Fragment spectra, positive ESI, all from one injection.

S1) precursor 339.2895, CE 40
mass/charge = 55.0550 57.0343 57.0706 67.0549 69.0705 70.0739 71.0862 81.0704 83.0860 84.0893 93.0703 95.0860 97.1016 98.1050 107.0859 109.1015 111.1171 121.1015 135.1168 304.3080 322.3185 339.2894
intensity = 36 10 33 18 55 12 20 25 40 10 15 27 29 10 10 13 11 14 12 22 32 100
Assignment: The ion is C21H39O3+. Likely class: Glycerolipids. May be an in-source fragment. Retention time: 11.5 min.
Peak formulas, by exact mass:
- m/z 339.2894 C21H39O3+ (precursor)
- m/z 135.1168 C10H15+
- m/z 121.1015 C9H13+
- m/z 111.1171 C8H15+
- m/z 109.1015 C8H13+
- m/z 107.0859 C8H11+
- m/z 97.1016 C7H13+
- m/z 95.0860 C7H11+
- m/z 93.0703 C7H9+
- m/z 83.0860 C6H11+
- m/z 81.0704 C6H9+
- m/z 71.0862 C5H11+
- m/z 69.0705 C5H9+
- m/z 67.0549 C5H7+
- m/z 57.0706 C4H9+
- m/z 57.0343 C3H5O+
- m/z 55.0550 C4H7+

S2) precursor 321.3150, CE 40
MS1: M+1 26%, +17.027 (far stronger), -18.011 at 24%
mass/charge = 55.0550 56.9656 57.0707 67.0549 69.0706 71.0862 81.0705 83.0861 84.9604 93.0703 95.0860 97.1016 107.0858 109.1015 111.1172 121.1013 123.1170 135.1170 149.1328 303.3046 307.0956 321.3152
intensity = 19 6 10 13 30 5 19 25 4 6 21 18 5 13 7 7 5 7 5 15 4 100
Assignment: The ion is C22H41O+. May be an in-source fragment. Retention time: 11.5 min.
Peak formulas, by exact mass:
- m/z 321.3152 C22H41O+ (precursor)
- m/z 303.3046 C22H39+ loss of H2O
- m/z 149.1328 C11H17+ loss of C11H24O
- m/z 135.1170 C10H15+ loss of C12H26O
- m/z 123.1170 C9H15+ loss of C13H26O
- m/z 121.1013 C9H13+
- m/z 111.1172 C8H15+
- m/z 109.1015 C8H13+
- m/z 107.0858 C8H11+
- m/z 97.1016 C7H13+
- m/z 95.0860 C7H11+
- m/z 93.0703 C7H9+
- m/z 83.0861 C6H11+
- m/z 81.0705 C6H9+
- m/z 71.0862 C5H11+
- m/z 69.0706 C5H9+
- m/z 67.0549 C5H7+
- m/z 57.0707 C4H9+
- m/z 55.0550 C4H7+

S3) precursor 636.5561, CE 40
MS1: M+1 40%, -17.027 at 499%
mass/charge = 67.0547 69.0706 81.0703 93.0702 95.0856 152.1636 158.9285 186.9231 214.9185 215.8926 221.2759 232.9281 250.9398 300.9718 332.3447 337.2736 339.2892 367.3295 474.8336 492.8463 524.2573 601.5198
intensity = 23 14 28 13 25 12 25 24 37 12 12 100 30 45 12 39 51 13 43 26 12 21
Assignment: Lipid: DG 18:1_18:2 (C39H70O5, [M+NH4]+). Chain lengths come from the fragments; sn-positions and double-bond positions are open. Retention time: 11.6 min.
Peak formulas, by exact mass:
- m/z 601.5198 C39H69O4+ loss of H2O + NH3
- m/z 339.2892 C21H39O3+
- m/z 337.2736 C21H37O3+
- m/z 95.0856 C7H11+
- m/z 93.0702 C7H9+
- m/z 81.0703 C6H9+
- m/z 69.0706 C5H9+
- m/z 67.0547 C5H7+

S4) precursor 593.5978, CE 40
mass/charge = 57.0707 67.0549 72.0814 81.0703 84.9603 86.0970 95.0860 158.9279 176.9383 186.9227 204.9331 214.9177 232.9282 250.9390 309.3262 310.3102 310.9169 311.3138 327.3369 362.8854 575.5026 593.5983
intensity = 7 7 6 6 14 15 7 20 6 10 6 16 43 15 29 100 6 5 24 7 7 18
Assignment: C38H77N2O2+; most likely C38H76N2O2 as [M+H]+. No structure assigned. Retention time: 11.6 min.
Peak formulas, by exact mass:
- m/z 593.5983 C38H77N2O2+ (precursor)
- m/z 327.3369 C20H43N2O+
- m/z 310.3102 C20H40NO+
- m/z 309.3262 C20H41N2+
- m/z 95.0860 C7H11+
- m/z 86.0970 C5H12N+
- m/z 81.0703 C6H9+
- m/z 72.0814 C4H10N+
- m/z 67.0549 C5H7+
- m/z 57.0707 C4H9+
Chance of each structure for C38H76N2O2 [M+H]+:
- CCCCCCCCCCCCCCCCCC(=O)NCCNC(=O)CCCCCCCCCCCCCCCCC: 0.22
- N-(2-aminoethyl)-N-octadecanoyloctadecanamide, CCCCCCCCCCCCCCCCCC(=O)N(CCN)C(=O)CCCCCCCCCCCCCCCCC: 0.10
- none of these: 0.68

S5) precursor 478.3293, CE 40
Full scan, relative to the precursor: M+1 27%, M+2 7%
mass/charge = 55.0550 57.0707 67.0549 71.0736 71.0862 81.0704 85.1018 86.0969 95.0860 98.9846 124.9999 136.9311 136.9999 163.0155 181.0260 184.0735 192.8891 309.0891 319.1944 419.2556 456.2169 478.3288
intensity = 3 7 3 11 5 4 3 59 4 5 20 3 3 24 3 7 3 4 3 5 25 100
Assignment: The ion is C24H49NO6P+. Retention time: 11.6 min.
Peak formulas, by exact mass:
- m/z 478.3288 C24H49NO6P+ (precursor)
- m/z 419.2556 C21H40O6P+ loss of C3H9N
- m/z 184.0735 C5H15NO4P+
- m/z 181.0260 C5H10O5P+
- m/z 163.0155 C5H8O4P+
- m/z 136.9999 C3H6O4P+
- m/z 124.9999 C2H6O4P+
- m/z 98.9846 H4O4P+
- m/z 95.0860 C7H11+
- m/z 86.0969 C5H12N+
- m/z 85.1018 C6H13+
- m/z 81.0704 C6H9+
- m/z 71.0862 C5H11+
- m/z 67.0549 C5H7+
- m/z 57.0707 C4H9+
- m/z 55.0550 C4H7+

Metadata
Sample origin: Triticum aestivum
MS platform: Thermo Q Exactive HF-X Orbitrap
Extract: 80% methanol
Method: positive polarity, C18
Material: grain
Strain: Zhoumai 22
Sample metadata: cultivar: ZM22; sample source: wheat grains
Data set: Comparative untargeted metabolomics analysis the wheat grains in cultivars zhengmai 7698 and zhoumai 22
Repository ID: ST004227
